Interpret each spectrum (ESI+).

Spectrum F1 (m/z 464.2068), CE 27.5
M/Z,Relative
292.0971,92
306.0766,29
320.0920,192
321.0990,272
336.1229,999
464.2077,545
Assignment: Composition C27H30NO6+; not identified further.
Peak assignments: m/z 292.0971 C18H14NO3+; m/z 320.0920 C19H14NO4+; m/z 321.0990 C19H15NO4+•; m/z 336.1229 C20H18NO4+; m/z 464.2077 C27H30NO6+ precursor

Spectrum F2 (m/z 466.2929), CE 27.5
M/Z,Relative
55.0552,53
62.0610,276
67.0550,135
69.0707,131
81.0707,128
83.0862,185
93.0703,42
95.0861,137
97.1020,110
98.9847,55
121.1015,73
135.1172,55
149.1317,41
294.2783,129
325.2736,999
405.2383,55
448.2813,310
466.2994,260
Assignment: lysophosphatidylethanolamine; LPE 17:1; C22H44NO7P; [M+H]+.
Peak assignments: m/z 55.0552 C4H7+; m/z 62.0610 C2H8NO+; m/z 67.0550 C5H7+; m/z 69.0707 C5H9+; m/z 81.0707 C6H9+; m/z 83.0862 C6H11+; m/z 93.0703 C7H9+; m/z 95.0861 C7H11+; m/z 97.1020 C7H13+; m/z 98.9847 H4O4P+; m/z 121.1015 C9H13+; m/z 135.1172 C10H15+; m/z 149.1317 C11H17+; m/z 294.2783 C19H36NO+; m/z 325.2736 C20H37O3+; m/z 448.2813 C22H43NO6P+

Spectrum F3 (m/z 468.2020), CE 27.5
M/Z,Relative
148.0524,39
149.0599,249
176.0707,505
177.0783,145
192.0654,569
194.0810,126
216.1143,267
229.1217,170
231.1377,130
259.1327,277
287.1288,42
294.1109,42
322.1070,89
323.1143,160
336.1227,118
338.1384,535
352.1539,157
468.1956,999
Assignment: Not annotated.

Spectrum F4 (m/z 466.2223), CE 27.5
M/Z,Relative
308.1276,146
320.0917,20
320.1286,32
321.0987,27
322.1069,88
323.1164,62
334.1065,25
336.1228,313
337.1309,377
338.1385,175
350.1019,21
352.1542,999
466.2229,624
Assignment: Composition C27H32NO6+; not identified further.
Peak assignments: m/z 308.1276 C19H18NO3+; m/z 322.1069 C19H16NO4+; m/z 336.1228 C20H18NO4+; m/z 337.1309 C20H19NO4+•; m/z 338.1385 C20H20NO4+; m/z 352.1542 C21H22NO4+; m/z 466.2229 C27H32NO6+ precursor

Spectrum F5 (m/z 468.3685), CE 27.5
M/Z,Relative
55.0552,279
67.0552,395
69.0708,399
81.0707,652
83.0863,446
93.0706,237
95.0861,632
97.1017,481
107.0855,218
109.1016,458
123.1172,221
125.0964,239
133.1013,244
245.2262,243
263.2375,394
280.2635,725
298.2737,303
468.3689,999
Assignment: Composition C27H50NO5+; not identified further.
Peak assignments: m/z 55.0552 C4H7+; m/z 67.0552 C5H7+; m/z 69.0708 C5H9+; m/z 81.0707 C6H9+; m/z 83.0863 C6H11+; m/z 93.0706 C7H9+; m/z 95.0861 C7H11+; m/z 97.1017 C7H13+; m/z 107.0855 C8H11+; m/z 109.1016 C8H13+; m/z 123.1172 C9H15+; m/z 125.0964 C8H13O+; m/z 133.1013 C10H13+; m/z 245.2262 C18H29+; m/z 263.2375 C18H31O+; m/z 280.2635 C18H34NO+; m/z 298.2737 C18H36NO2+; m/z 468.3689 C27H50NO5+ precursor

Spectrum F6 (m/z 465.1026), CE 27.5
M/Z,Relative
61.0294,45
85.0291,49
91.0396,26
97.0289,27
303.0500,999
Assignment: [M+H]+, C21H20O12, O=c1c(OC2OC(CO)C(O)C(O)C2O)c(-c2ccc(O)c(O)c2)oc2cc(O)cc(O)c12, Hyperoside [level 2] The spectrum does not separate it from Isoquercitroside (O=c1c(OC2OC(C(O)CO)C(O)C2O)c(-c2ccc(O)c(O)c2)oc2cc(O)cc(O)c12).
Peak assignments: m/z 61.0294 C2H5O2+; m/z 85.0291 C4H5O2+; m/z 91.0396 C3H7O3+; m/z 97.0289 C5H5O2+; m/z 303.0500 C15H11O7+

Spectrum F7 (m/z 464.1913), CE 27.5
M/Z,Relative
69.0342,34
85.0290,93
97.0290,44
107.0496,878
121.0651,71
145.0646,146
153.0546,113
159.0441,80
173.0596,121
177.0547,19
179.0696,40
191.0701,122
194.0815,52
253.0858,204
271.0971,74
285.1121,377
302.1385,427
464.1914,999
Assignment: C23H30NO9+; most likely C23H29NO9 as [M+H]+. No structure assigned.
Peak assignments: m/z 85.0290 C4H5O2+; m/z 97.0290 C5H5O2+; m/z 107.0496 C7H7O+; m/z 121.0651 C8H9O+; m/z 145.0646 C10H9O+; m/z 153.0546 C8H9O3+; m/z 159.0441 C10H7O2+; m/z 173.0596 C11H9O2+; m/z 179.0696 C10H11O3+; m/z 191.0701 C11H11O3+; m/z 194.0815 C10H12NO3+; m/z 253.0858 C16H13O3+; m/z 271.0971 C16H15O4+; m/z 285.1121 C17H17O4+; m/z 302.1385 C17H20NO4+; m/z 464.1914 C23H30NO9+ precursor

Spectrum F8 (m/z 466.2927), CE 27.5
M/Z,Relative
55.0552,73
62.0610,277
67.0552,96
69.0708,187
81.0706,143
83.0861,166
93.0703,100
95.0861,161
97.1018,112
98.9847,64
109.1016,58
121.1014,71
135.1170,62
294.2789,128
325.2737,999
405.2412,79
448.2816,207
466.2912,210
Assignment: Lipid: LPE 17:1 (C22H44NO7P, [M+H]+).
Peak assignments: m/z 55.0552 C4H7+; m/z 62.0610 C2H8NO+; m/z 67.0552 C5H7+; m/z 69.0708 C5H9+; m/z 81.0706 C6H9+; m/z 83.0861 C6H11+; m/z 93.0703 C7H9+; m/z 95.0861 C7H11+; m/z 97.1018 C7H13+; m/z 98.9847 H4O4P+; m/z 109.1016 C8H13+; m/z 121.1014 C9H13+; m/z 135.1170 C10H15+; m/z 294.2789 C19H36NO+; m/z 325.2737 C20H37O3+; m/z 405.2412 C20H38O6P+; m/z 448.2816 C22H43NO6P+; m/z 466.2912 C22H45NO7P+ precursor

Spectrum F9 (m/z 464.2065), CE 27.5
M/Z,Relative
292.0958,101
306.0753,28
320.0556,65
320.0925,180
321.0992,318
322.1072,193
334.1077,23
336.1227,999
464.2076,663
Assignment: Composition C27H30NO6+; not identified further.
Peak assignments: m/z 292.0958 C18H14NO3+; m/z 320.0556 C18H10NO5+; m/z 320.0925 C19H14NO4+; m/z 321.0992 C19H15NO4+•; m/z 322.1072 C19H16NO4+; m/z 336.1227 C20H18NO4+; m/z 464.2076 C27H30NO6+ precursor

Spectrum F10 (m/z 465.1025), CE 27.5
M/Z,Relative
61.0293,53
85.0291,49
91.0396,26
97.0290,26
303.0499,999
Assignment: Neutral formula C21H20O12 ([M+H]+); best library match Hyperoside, SMILES O=c1c(OC2OC(CO)C(O)C(O)C2O)c(-c2ccc(O)c(O)c2)oc2cc(O)cc(O)c12. The spectrum does not separate it from Isoquercitroside (O=c1c(OC2OC(C(O)CO)C(O)C2O)c(-c2ccc(O)c(O)c2)oc2cc(O)cc(O)c12).
Peak assignments: m/z 61.0293 C2H5O2+; m/z 85.0291 C4H5O2+; m/z 91.0396 C3H7O3+; m/z 97.0290 C5H5O2+; m/z 303.0499 C15H11O7+

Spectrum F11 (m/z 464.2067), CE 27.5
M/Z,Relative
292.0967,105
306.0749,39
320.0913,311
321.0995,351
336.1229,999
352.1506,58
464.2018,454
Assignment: Composition C27H30NO6+; not identified further.
Peak assignments: m/z 292.0967 C18H14NO3+; m/z 320.0913 C19H14NO4+; m/z 321.0995 C19H15NO4+•; m/z 336.1229 C20H18NO4+; m/z 464.2018 C27H30NO6+ precursor

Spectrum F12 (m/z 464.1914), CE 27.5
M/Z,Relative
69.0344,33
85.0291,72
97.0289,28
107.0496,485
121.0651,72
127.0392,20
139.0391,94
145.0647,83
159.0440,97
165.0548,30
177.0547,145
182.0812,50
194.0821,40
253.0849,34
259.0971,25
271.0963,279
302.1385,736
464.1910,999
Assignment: C23H30NO9+; most likely C23H29NO9 as [M+H]+. No structure assigned. Class: Isoquinolines and derivatives.
Peak assignments: m/z 69.0344 C4H5O+; m/z 85.0291 C4H5O2+; m/z 107.0496 C7H7O+; m/z 121.0651 C8H9O+; m/z 139.0391 C7H7O3+; m/z 145.0647 C10H9O+; m/z 159.0440 C10H7O2+; m/z 165.0548 C9H9O3+; m/z 177.0547 C10H9O3+; m/z 182.0812 C9H12NO3+; m/z 194.0821 C10H12NO3+; m/z 271.0963 C16H15O4+; m/z 302.1385 C17H20NO4+; m/z 464.1910 C23H30NO9+ precursor

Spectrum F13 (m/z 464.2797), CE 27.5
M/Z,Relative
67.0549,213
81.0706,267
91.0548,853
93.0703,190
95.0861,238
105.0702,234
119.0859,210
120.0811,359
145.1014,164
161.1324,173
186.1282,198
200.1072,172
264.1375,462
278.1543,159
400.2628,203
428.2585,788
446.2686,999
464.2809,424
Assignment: Composition C29H38NO4+; not identified further.
Peak assignments: m/z 67.0549 C5H7+; m/z 81.0706 C6H9+; m/z 91.0548 C7H7+; m/z 93.0703 C7H9+; m/z 95.0861 C7H11+; m/z 105.0702 C8H9+; m/z 119.0859 C9H11+; m/z 120.0811 C8H10N+; m/z 145.1014 C11H13+; m/z 161.1324 C12H17+; m/z 186.1282 C13H16N+; m/z 200.1072 C13H14NO+; m/z 264.1375 C18H18NO+; m/z 278.1543 C19H20NO+; m/z 400.2628 C28H34NO+; m/z 428.2585 C29H34NO2+; m/z 446.2686 C29H36NO3+; m/z 464.2809 C29H38NO4+ precursor

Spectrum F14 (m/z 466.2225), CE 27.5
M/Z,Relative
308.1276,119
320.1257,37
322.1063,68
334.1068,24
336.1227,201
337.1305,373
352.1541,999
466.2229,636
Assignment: Composition C27H32NO6+; not identified further.
Peak assignments: m/z 308.1276 C19H18NO3+; m/z 322.1063 C19H16NO4+; m/z 336.1227 C20H18NO4+; m/z 337.1305 C20H19NO4+•; m/z 352.1541 C21H22NO4+; m/z 466.2229 C27H32NO6+ precursor

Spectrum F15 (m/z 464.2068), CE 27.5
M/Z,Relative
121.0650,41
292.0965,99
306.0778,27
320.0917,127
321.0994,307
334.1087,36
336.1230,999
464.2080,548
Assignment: Composition C27H30NO6+; not identified further.
Peak assignments: m/z 121.0650 C8H9O+; m/z 292.0965 C18H14NO3+; m/z 320.0917 C19H14NO4+; m/z 321.0994 C19H15NO4+•; m/z 336.1230 C20H18NO4+; m/z 464.2080 C27H30NO6+ precursor

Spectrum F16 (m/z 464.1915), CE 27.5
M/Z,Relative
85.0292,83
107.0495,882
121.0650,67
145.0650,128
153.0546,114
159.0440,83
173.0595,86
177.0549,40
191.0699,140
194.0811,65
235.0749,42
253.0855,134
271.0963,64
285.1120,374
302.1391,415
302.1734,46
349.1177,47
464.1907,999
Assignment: C23H30NO9+; most likely C23H29NO9 as [M+H]+. No structure assigned.
Peak assignments: m/z 85.0292 C4H5O2+; m/z 107.0495 C7H7O+; m/z 121.0650 C8H9O+; m/z 145.0650 C10H9O+; m/z 153.0546 C8H9O3+; m/z 159.0440 C10H7O2+; m/z 173.0595 C11H9O2+; m/z 177.0549 C10H9O3+; m/z 191.0699 C11H11O3+; m/z 194.0811 C10H12NO3+; m/z 235.0749 C16H11O2+; m/z 253.0855 C16H13O3+; m/z 271.0963 C16H15O4+; m/z 285.1120 C17H17O4+; m/z 302.1391 C17H20NO4+; m/z 464.1907 C23H30NO9+ precursor

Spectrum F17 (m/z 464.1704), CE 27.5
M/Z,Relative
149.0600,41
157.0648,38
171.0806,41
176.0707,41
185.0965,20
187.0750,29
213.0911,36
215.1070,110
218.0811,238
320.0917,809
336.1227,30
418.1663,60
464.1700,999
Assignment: Ion formula probably C26H26NO7+.
Peak assignments: m/z 149.0600 C9H9O2+; m/z 157.0648 C11H9O+; m/z 171.0806 C12H11O+; m/z 176.0707 C10H10NO2+; m/z 213.0911 C14H13O2+; m/z 215.1070 C14H15O2+; m/z 218.0811 C12H12NO3+; m/z 320.0917 C19H14NO4+; m/z 418.1663 C25H24NO5+; m/z 464.1700 C26H26NO7+ precursor

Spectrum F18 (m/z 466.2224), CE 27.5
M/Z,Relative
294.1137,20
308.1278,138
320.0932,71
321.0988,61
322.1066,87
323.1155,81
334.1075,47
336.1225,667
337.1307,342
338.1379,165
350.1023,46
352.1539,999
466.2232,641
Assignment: Composition C27H32NO6+; not identified further.
Peak assignments: m/z 308.1278 C19H18NO3+; m/z 320.0932 C19H14NO4+; m/z 322.1066 C19H16NO4+; m/z 334.1075 C20H16NO4+; m/z 336.1225 C20H18NO4+; m/z 337.1307 C20H19NO4+•; m/z 338.1379 C20H20NO4+; m/z 350.1023 C20H16NO5+; m/z 352.1539 C21H22NO4+; m/z 466.2232 C27H32NO6+ precursor

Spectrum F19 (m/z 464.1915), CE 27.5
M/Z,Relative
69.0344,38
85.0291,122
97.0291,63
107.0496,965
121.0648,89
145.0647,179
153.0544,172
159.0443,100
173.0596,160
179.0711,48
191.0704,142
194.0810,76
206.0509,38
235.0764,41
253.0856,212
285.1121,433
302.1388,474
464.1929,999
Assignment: C23H30NO9+; most likely C23H29NO9 as [M+H]+. No structure assigned.
Peak assignments: m/z 85.0291 C4H5O2+; m/z 97.0291 C5H5O2+; m/z 107.0496 C7H7O+; m/z 121.0648 C8H9O+; m/z 145.0647 C10H9O+; m/z 153.0544 C8H9O3+; m/z 159.0443 C10H7O2+; m/z 173.0596 C11H9O2+; m/z 179.0711 C10H11O3+; m/z 191.0704 C11H11O3+; m/z 194.0810 C10H12NO3+; m/z 235.0764 C16H11O2+; m/z 253.0856 C16H13O3+; m/z 285.1121 C17H17O4+; m/z 302.1388 C17H20NO4+; m/z 464.1929 C23H30NO9+ precursor

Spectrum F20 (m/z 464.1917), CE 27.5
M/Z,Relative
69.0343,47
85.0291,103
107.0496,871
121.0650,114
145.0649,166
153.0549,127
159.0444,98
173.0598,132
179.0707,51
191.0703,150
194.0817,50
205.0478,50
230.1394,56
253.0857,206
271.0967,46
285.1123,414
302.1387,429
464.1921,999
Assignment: C23H30NO9+; most likely C23H29NO9 as [M+H]+. No structure assigned.
Peak assignments: m/z 69.0343 C4H5O+; m/z 85.0291 C4H5O2+; m/z 107.0496 C7H7O+; m/z 121.0650 C8H9O+; m/z 145.0649 C10H9O+; m/z 153.0549 C8H9O3+; m/z 159.0444 C10H7O2+; m/z 173.0598 C11H9O2+; m/z 179.0707 C10H11O3+; m/z 191.0703 C11H11O3+; m/z 194.0817 C10H12NO3+; m/z 230.1394 C11H20NO4+; m/z 253.0857 C16H13O3+; m/z 271.0967 C16H15O4+; m/z 285.1123 C17H17O4+; m/z 302.1387 C17H20NO4+; m/z 464.1921 C23H30NO9+ precursor

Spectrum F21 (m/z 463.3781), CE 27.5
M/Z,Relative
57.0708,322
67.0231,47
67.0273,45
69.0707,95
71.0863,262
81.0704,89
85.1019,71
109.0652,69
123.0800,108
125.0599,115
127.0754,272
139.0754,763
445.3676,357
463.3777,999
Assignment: Composition C29H51O4+; not identified further.
Chance of each structure for C29H50O4 [M+H]+: CC1=C(C)C(=O)C2(CCC(C)(O)CCCC(C)CCCC(C)CCCC(C)C)OC2(C)C1=O 13%; Alpha-Tocospiro A, CC(=O)C1(O)C(C)=C(C)C(=O)C12CCC(C)(CCCC(C)CCCC(C)CCCC(C)C)O2 13%; CC1=C(CCC(C)(O)CCCC(C)CCCC(C)CCCC(C)C)C(=O)C2(C)OC2(C)C1=O 10%; CC1=C2CCC(C)(CCCC(C)CCCC(C)CCCC(C)C)OC23OC3(C)C(C)(O)C1=O 8%; CC1=C(C)C(=O)C2(C)OC(C)(CCCC(C)CCCC(C)CCCC(C)C)CCC2(O)C1=O 7%; none of these 49%
Peak assignments: m/z 57.0708 C4H9+; m/z 69.0707 C5H9+; m/z 71.0863 C5H11+; m/z 81.0704 C6H9+; m/z 85.1019 C6H13+; m/z 109.0652 C7H9O+; m/z 123.0800 C8H11O+; m/z 125.0599 C7H9O2+; m/z 127.0754 C7H11O2+; m/z 139.0754 C8H11O2+; m/z 445.3676 C29H49O3+; m/z 463.3777 C29H51O4+ precursor

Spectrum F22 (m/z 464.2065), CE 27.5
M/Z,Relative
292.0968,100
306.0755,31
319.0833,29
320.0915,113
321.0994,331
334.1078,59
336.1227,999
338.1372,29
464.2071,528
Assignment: Composition C27H30NO6+; not identified further.
Peak assignments: m/z 292.0968 C18H14NO3+; m/z 320.0915 C19H14NO4+; m/z 321.0994 C19H15NO4+•; m/z 334.1078 C20H16NO4+; m/z 336.1227 C20H18NO4+; m/z 464.2071 C27H30NO6+ precursor

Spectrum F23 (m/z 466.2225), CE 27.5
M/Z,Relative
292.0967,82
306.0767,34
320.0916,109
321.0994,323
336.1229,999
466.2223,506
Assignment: Composition C27H32NO6+; not identified further.
Peak assignments: m/z 292.0967 C18H14NO3+; m/z 320.0916 C19H14NO4+; m/z 321.0994 C19H15NO4+•; m/z 336.1229 C20H18NO4+; m/z 466.2223 C27H32NO6+ precursor

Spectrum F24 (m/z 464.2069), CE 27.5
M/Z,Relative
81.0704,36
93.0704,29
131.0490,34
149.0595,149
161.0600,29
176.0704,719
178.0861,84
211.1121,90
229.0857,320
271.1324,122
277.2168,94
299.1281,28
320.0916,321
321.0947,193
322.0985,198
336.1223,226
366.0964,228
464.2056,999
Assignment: Composition C27H30NO6+; not identified further.
Peak assignments: m/z 81.0704 C6H9+; m/z 93.0704 C7H9+; m/z 131.0490 C9H7O+; m/z 149.0595 C9H9O2+; m/z 161.0600 C10H9O2+; m/z 176.0704 C10H10NO2+; m/z 178.0861 C10H12NO2+; m/z 211.1121 C15H15O+; m/z 229.0857 C14H13O3+; m/z 271.1324 C17H19O3+; m/z 320.0916 C19H14NO4+; m/z 336.1223 C20H18NO4+; m/z 366.0964 C20H16NO6+; m/z 464.2056 C27H30NO6+ precursor

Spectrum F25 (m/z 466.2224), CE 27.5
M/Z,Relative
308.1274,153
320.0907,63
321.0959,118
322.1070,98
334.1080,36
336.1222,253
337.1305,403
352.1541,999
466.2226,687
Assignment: Composition C27H32NO6+; not identified further.
Peak assignments: m/z 308.1274 C19H18NO3+; m/z 320.0907 C19H14NO4+; m/z 322.1070 C19H16NO4+; m/z 336.1222 C20H18NO4+; m/z 337.1305 C20H19NO4+•; m/z 352.1541 C21H22NO4+; m/z 466.2226 C27H32NO6+ precursor

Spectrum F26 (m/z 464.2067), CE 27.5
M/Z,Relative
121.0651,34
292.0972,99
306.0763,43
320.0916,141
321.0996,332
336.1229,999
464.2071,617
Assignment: Composition C27H30NO6+; not identified further.
Peak assignments: m/z 292.0972 C18H14NO3+; m/z 306.0763 C18H12NO4+; m/z 320.0916 C19H14NO4+; m/z 321.0996 C19H15NO4+•; m/z 336.1229 C20H18NO4+; m/z 464.2071 C27H30NO6+ precursor

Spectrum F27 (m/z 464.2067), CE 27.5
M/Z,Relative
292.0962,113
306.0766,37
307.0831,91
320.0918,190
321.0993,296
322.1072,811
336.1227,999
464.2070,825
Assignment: Composition C27H30NO6+; not identified further.
Peak assignments: m/z 292.0962 C18H14NO3+; m/z 320.0918 C19H14NO4+; m/z 321.0993 C19H15NO4+•; m/z 322.1072 C19H16NO4+; m/z 336.1227 C20H18NO4+; m/z 464.2070 C27H30NO6+ precursor

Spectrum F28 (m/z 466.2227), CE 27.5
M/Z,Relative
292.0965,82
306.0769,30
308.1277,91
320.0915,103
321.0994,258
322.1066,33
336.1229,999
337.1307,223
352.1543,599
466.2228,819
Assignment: Composition C27H32NO6+; not identified further.
Peak assignments: m/z 292.0965 C18H14NO3+; m/z 308.1277 C19H18NO3+; m/z 320.0915 C19H14NO4+; m/z 321.0994 C19H15NO4+•; m/z 336.1229 C20H18NO4+; m/z 337.1307 C20H19NO4+•; m/z 352.1543 C21H22NO4+; m/z 466.2228 C27H32NO6+ precursor

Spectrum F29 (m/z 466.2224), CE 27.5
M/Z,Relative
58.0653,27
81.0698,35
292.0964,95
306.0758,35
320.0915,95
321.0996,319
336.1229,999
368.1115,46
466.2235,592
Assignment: Composition C27H32NO6+; not identified further.
Peak assignments: m/z 292.0964 C18H14NO3+; m/z 320.0915 C19H14NO4+; m/z 321.0996 C19H15NO4+•; m/z 336.1229 C20H18NO4+; m/z 466.2235 C27H32NO6+ precursor

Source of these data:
Organism listed for the study: Coptis chinensis
Instrument: Q Exactive
Title: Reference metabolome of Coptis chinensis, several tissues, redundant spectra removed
